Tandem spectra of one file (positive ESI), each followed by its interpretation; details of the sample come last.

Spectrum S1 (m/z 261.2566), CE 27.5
picco 261.259: 100 <precursor> | picco 149.133: 46 <C11H17+> | picco 135.117: 45 <C10H15+> | picco 95.086: 34 <C7H11+> | picco 109.102: 27 <C8H13+> | picco 121.102: 25 <C9H13+> | picco 107.086: 24 <C8H11+> | picco 163.149: 20 <C12H19+> | picco 81.070: 19 <C6H9+> | picco 205.196: 13 <C15H25+> | picco 93.070: 12 <C7H9+> | picco 177.165: 12 <C13H21+> | picco 83.086: 11 <C6H11+> | picco 123.117: 11 <C9H15+> | picco 69.070: 11 <C5H9+> | picco 97.102: 10 <C7H13+> | picco 71.086: 10 <C5H11+> | picco 57.070: 10 <C4H9+> | picco 191.180: 8 <C14H23+> | picco 85.101: 4 <C6H13+> | picco 111.117: 4 <C8H15+> | picco 179.180: 4 <C13H23+>
-> The ion is C19H33+. Class: Unsaturated hydrocarbons. Eluted at 21.3 min.

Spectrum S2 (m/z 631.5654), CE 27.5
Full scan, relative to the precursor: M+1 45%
picco 95.086: 100 <C7H11+> | picco 83.086: 83 <C6H11+> | picco 69.070: 77 <C5H9+> | picco 631.568: 70 <precursor> | picco 81.070: 67 <C6H9+> | picco 97.102: 63 <C7H13+> | picco 109.102: 58 <C8H13+> | picco 67.055: 49 <C5H7+> | picco 135.117: 45 <C10H15+> | picco 121.101: 43 <C9H13+> | picco 123.117: 27 <C9H15+> | picco 57.070: 24 <C4H9+> | picco 55.055: 23 <C4H7+> | picco 111.117: 22 <C8H15+> | picco 93.070: 18 <C7H9+> | picco 293.285: 17 <C20H37O+> | picco 265.253: 17 <C18H33O+> | picco 91.952: 15 | picco 107.086: 15 <C8H11+> | picco 149.133: 15 <C11H17+> | picco 85.101: 14 <C6H13+> | picco 71.086: 13 <C5H11+>
-> The ion is C41H75O4+. Class: Glycerolipids. Eluted at 21.4 min.

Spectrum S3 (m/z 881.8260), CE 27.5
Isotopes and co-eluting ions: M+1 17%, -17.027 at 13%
picco 580.534: 100 <C36H70NO4+> | picco 579.529: 96 | picco 607.559: 84 | picco 95.086: 79 <C7H11+> | picco 581.544: 78 | picco 608.561: 70 <C38H74NO4+> | picco 582.544: 61 <C36H72NO4+> | picco 83.086: 60 <C6H11+> | picco 71.086: 56 <C5H11+> | picco 109.102: 56 <C8H13+> | picco 81.070: 45 <C6H9+> | picco 578.526: 42 | picco 97.102: 41 <C7H13+> | picco 85.101: 39 <C6H13+> | picco 606.554: 37 | picco 69.070: 35 <C5H9+> | picco 96.089: 27 | picco 577.526: 26 | picco 111.117: 26 <C8H15+> | picco 67.055: 24 <C5H7+> | picco 91.949: 22 | picco 121.102: 20 <C9H13+>
-> The ion is C54H109N2O6+. This ion alone may not settle the call. Eluted at 21.4 min.

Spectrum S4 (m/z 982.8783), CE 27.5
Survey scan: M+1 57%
picco 683.601: 100 <C45H79O4+> | picco 81.070: 85 <C6H9+> | picco 631.569: 84 <C41H75O4+> | picco 95.086: 84 <C7H11+> | picco 135.117: 66 <C10H15+> | picco 109.102: 63 <C8H13+> | picco 83.086: 62 <C6H11+> | picco 121.102: 60 <C9H13+> | picco 655.561: 59 | picco 603.537: 55 <C39H71O4+> | picco 69.070: 54 <C5H9+> | picco 97.101: 47 <C7H13+> | picco 265.254: 40 <C18H33O+> | picco 111.118: 37 <C8H15+> | picco 123.118: 35 <C9H15+> | picco 91.951: 33 | picco 339.292: 32 <C21H39O3+> | picco 93.071: 31 <C7H9+> | picco 149.134: 27 <C11H17+> | picco 107.086: 26 <C8H11+> | picco 71.086: 19 <C5H11+> | picco 205.196: 19 <C15H25+>
-> The ion is C63H116NO6+. Class: Glycerolipids. Eluted at 21.4 min.

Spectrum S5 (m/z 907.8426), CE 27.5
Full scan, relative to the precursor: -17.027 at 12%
picco 607.560: 100 | picco 608.564: 80 <C38H74NO4+> | picco 606.552: 73 <C38H72NO4+> | picco 83.086: 54 <C6H11+> | picco 95.086: 52 <C7H11+> | picco 605.545: 52 <C34H73N2O6+> | picco 109.102: 49 <C8H13+> | picco 81.070: 48 <C6H9+> | picco 97.101: 46 <C7H13+> | picco 71.086: 35 <C5H11+> | picco 579.529: 33 | picco 91.952: 32 | picco 69.070: 31 <C5H9+> | picco 67.055: 30 <C5H7+> | picco 578.524: 28 | picco 85.101: 27 <C6H13+> | picco 96.090: 25 | picco 123.118: 24 <C9H15+> | picco 121.102: 23 <C9H13+> | picco 604.540: 21 | picco 634.581: 20 <C40H76NO4+> | picco 135.117: 20 <C10H15+>
-> The ion is C56H111N2O6+. This ion alone may not settle the call. Eluted at 21.5 min.

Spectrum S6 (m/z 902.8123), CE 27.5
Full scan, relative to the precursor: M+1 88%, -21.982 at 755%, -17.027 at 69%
picco 603.537: 100 <C39H71O4+> | picco 95.086: 24 <C7H11+> | picco 83.086: 22 <C6H11+> | picco 265.254: 20 <C18H33O+> | picco 81.070: 20 <C6H9+> | picco 109.102: 15 <C8H13+> | picco 97.102: 15 <C7H13+> | picco 69.070: 15 <C5H9+> | picco 121.102: 13 <C9H13+> | picco 67.055: 12 <C5H7+> | picco 135.118: 10 <C10H15+> | picco 91.949: 9 | picco 247.243: 8 <C18H31+> | picco 339.290: 8 <C21H39O3+> | picco 123.117: 7 <C9H15+> | picco 149.133: 6 <C11H17+> | picco 111.117: 6 <C8H15+> | picco 137.133: 6 <C10H17+> | picco 85.101: 5 <C6H13+> | picco 91.955: 5 | picco 93.070: 5 <C7H9+> | picco 577.521: 5 <C37H69O4+>
-> C57H108NO6+; most likely C57H104O6 as [M+NH4]+. No structure assigned. Class: Glycerolipids. Eluted at 21.5 min.

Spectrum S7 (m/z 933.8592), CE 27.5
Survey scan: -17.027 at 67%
picco 634.582: 100 <C40H76NO4+> | picco 91.951: 84 | picco 633.574: 77 | picco 95.086: 66 <C7H11+> | picco 81.070: 58 <C6H9+> | picco 604.536: 52 <C38H70NO4+> | picco 97.101: 51 <C7H13+> | picco 632.567: 50 <C40H74NO4+> | picco 83.086: 47 <C6H11+> | picco 605.542: 35 | picco 109.102: 31 <C8H13+> | picco 135.118: 31 <C10H15+> | picco 606.547: 29 <C38H72NO4+> | picco 121.102: 25 <C9H13+> | picco 693.822: 25 | picco 69.070: 24 <C5H9+> | picco 686.234: 22 | picco 111.050: 21 | picco 266.256: 21 | picco 67.055: 20 <C5H7+> | picco 563.759: 20 | picco 71.086: 20 <C5H11+>
-> The ion is C58H113N2O6+. This ion alone may not settle the call. Eluted at 21.5 min.

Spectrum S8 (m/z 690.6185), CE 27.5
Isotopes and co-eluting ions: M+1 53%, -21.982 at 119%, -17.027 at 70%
picco 369.353: 100 <C27H45+> | picco 161.133: 26 <C12H17+> | picco 147.117: 26 <C11H15+> | picco 135.117: 19 <C10H15+> | picco 175.149: 14 <C13H19+> | picco 109.101: 13 <C8H13+> | picco 149.133: 11 <C11H17+> | picco 243.211: 11 <C18H27+> | picco 95.086: 9 <C7H11+> | picco 189.165: 8 <C14H21+> | picco 215.181: 8 <C16H23+> | picco 203.180: 7 <C15H23+> | picco 91.952: 7 | picco 83.086: 7 <C6H11+> | picco 71.086: 7 <C5H11+> | picco 179.180: 7 <C13H23+> | picco 259.243: 7 <C19H31+> | picco 123.117: 7 <C9H15+> | picco 97.102: 6 <C7H13+> | picco 163.149: 6 <C12H19+> | picco 257.227: 6 <C19H29+> | picco 233.228: 6 <C17H29+>
-> [M+NH4]+ of CE 20:4, C47H76O2. Eluted at 21.8 min.

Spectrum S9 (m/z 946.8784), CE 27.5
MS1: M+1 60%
picco 647.598: 100 <C42H79O4+> | picco 95.086: 49 <C7H11+> | picco 577.520: 42 <C37H69O4+> | picco 81.070: 33 <C6H9+> | picco 97.102: 32 <C7H13+> | picco 83.086: 31 <C6H11+> | picco 109.102: 30 <C8H13+> | picco 673.607: 29 | picco 603.534: 27 <C39H71O4+> | picco 111.117: 24 <C8H15+> | picco 67.055: 23 <C5H7+> | picco 605.547: 20 <C39H73O4+> | picco 121.102: 19 <C9H13+> | picco 135.117: 19 <C10H15+> | picco 91.953: 18 | picco 85.102: 15 <C6H13+> | picco 645.576: 15 | picco 69.070: 15 <C5H9+> | picco 265.253: 14 <C18H33O+> | picco 149.133: 13 <C11H17+> | picco 91.948: 12 | picco 71.086: 12 <C5H11+>
-> The ion is C60H116NO6+. Class: Glycerolipids. Eluted at 21.8 min.

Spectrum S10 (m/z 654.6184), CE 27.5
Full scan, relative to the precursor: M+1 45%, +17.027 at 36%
picco 369.353: 100 <C27H45+> | picco 91.949: 29 | picco 147.117: 26 <C11H15+> | picco 161.133: 26 <C12H17+> | picco 135.117: 16 <C10H15+> | picco 95.086: 14 <C7H11+> | picco 175.149: 14 <C13H19+> | picco 243.212: 13 <C18H27+> | picco 109.102: 13 <C8H13+> | picco 91.956: 12 | picco 149.134: 11 <C11H17+> | picco 81.070: 10 <C6H9+> | picco 97.102: 10 <C7H13+> | picco 123.117: 9 <C9H15+> | picco 71.086: 8 <C5H11+> | picco 121.102: 8 <C9H13+> | picco 287.274: 8 <C21H35+> | picco 215.181: 8 <C16H23+> | picco 189.165: 7 <C14H21+> | picco 111.117: 7 <C8H15+> | picco 233.227: 6 <C17H29+> | picco 57.070: 6 <C4H9+>
-> cholesteryl ester; CE 17:1; C44H76O2; [M+NH4]+. Eluted at 21.8 min.

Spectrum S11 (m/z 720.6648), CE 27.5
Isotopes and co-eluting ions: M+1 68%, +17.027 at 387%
picco 397.384: 100 <C29H49+> | picco 91.954: 61 | picco 147.117: 58 <C11H15+> | picco 369.353: 55 <C27H45+> | picco 135.118: 43 <C10H15+> | picco 161.133: 41 <C12H17+> | picco 91.948: 41 | picco 57.070: 28 <C4H9+> | picco 109.102: 27 <C8H13+> | picco 175.149: 23 <C13H19+> | picco 149.133: 22 <C11H17+> | picco 269.953: 20 | picco 85.101: 19 <C6H13+> | picco 208.860: 19 | picco 104.932: 16
-> Fragments are those of a cholesteryl ester. Mass fits CE 22:3, C49H82O2, as [M+NH4]+. Double-bond position and branching are not determined. Eluted at 21.9 min.

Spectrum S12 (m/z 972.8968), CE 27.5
picco 673.615: 100 <C44H81O4+> | picco 91.951: 97 | picco 603.535: 44 <C39H71O4+> | picco 97.101: 41 <C7H13+> | picco 95.086: 27 <C7H11+> | picco 109.101: 27 <C8H13+> | picco 121.102: 27 <C9H13+> | picco 149.133: 24 <C11H17+> | picco 373.457: 23 | picco 81.070: 23 <C6H9+> | picco 148.062: 22 | picco 414.813: 22 | picco 933.541: 21 | picco 69.070: 21 <C5H9+> | picco 232.960: 21 | picco 83.086: 21 <C6H11+> | picco 212.063: 20 | picco 453.488: 20 | picco 71.041: 19
-> The ion is C62H118NO6+. Class: Glycerolipids. Eluted at 21.9 min.

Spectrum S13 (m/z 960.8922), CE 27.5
picco 661.607: 100 | picco 91.953: 89 | picco 687.622: 41 | picco 577.518: 40 <C37H69O4+> | picco 97.102: 35 <C7H13+> | picco 95.086: 35 <C7H11+> | picco 610.697: 32 | picco 85.101: 32 <C6H13+> | picco 83.086: 28 <C6H11+> | picco 109.102: 28 <C8H13+> | picco 506.831: 27 | picco 771.368: 27 | picco 81.070: 25 <C6H9+> | picco 69.070: 22 <C5H9+>
-> The ion is C61H118NO6+. Class: Glycerolipids. Eluted at 21.9 min.

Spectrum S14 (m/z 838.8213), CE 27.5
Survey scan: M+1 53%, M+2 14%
picco 71.086: 100 <C5H11+> | picco 85.102: 86 <C6H13+> | picco 91.953: 41 | picco 593.587: 19 <C39H77O3+> | picco 99.117: 18 <C7H15+> | picco 787.974: 12 | picco 565.552: 12 | picco 81.070: 12 <C6H9+> | picco 97.102: 11 <C7H13+>
-> Tentative composition C53H108NO5+. Eluted at 21.9 min.

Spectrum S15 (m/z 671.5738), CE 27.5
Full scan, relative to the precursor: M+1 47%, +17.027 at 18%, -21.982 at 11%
picco 303.230: 100 <C18H32NaO2+> | picco 671.578: 86 <precursor> | picco 91.949: 61 | picco 371.362: 55 | picco 149.134: 53 <C11H17+> | picco 95.086: 52 <C7H11+> | picco 135.118: 46 <C10H15+> | picco 123.117: 45 <C9H15+> | picco 109.102: 45 <C8H13+> | picco 372.370: 44 | picco 81.071: 43 <C6H9+> | picco 97.102: 40 <C7H13+> | picco 111.117: 33 <C8H15+> | picco 369.353: 31 | picco 71.086: 29 <C5H11+> | picco 370.357: 28 | picco 57.070: 26 <C4H9+> | picco 163.149: 25 <C12H19+> | picco 121.101: 24 <C9H13+> | picco 161.134: 24 <C12H17+> | picco 147.118: 22 <C11H15+> | picco 136.120: 21
-> [M+Na]+ of CE 18:2, C45H76O2. This ion alone may not settle the call. Eluted at 22.1 min.

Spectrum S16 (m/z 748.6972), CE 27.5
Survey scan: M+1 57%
picco 91.953: 100 | picco 369.350: 54 <C27H45+> | picco 466.415: 21 | picco 540.469: 17 | picco 267.202: 17 | picco 75.066: 14 | picco 70.042: 14
-> cholesteryl ester; CE 24:3; C51H86O2; [M+NH4]+. Double-bond position and branching are not determined. Eluted at 22.3 min.

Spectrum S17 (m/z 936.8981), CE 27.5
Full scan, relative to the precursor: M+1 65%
picco 91.952: 100 | picco 663.628: 58 <C43H83O4+> | picco 95.086: 54 <C7H11+> | picco 551.502: 42 <C35H67O4+> | picco 71.086: 33 <C5H11+> | picco 85.101: 32 <C6H13+> | picco 83.086: 30 <C6H11+> | picco 97.101: 29 <C7H13+> | picco 617.453: 23 | picco 105.011: 21 | picco 343.885: 21
-> triacylglycerol; TG 56:0; C59H114O6; [M+NH4]+. Eluted at 22.4 min.

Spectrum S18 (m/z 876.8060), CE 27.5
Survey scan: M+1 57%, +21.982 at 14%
picco 577.521: 100 <C37H69O4+> | picco 91.950: 83 | picco 603.535: 48 <C39H71O4+> | picco 109.102: 26 <C8H13+> | picco 83.086: 24 <C6H11+> | picco 95.086: 22 <C7H11+> | picco 200.125: 19 | picco 203.895: 18 | picco 85.102: 18 <C6H13+> | picco 539.231: 18 | picco 586.907: 18
-> Tentative composition C55H106NO6+. Eluted at 23.5 min.

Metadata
Organism: Mus musculus
Mass spectrometer: Thermo Q Exactive Orbitrap
Medium: linoleic acid-enriched diet
Treatment: dimethyl fumarate
Material: blood plasma
Run details: diet: LA; chromatography: Reversed phase; Thermo Acclaim C30 (150 x 2.1mm,3um); sample source: Plasma
Dataset: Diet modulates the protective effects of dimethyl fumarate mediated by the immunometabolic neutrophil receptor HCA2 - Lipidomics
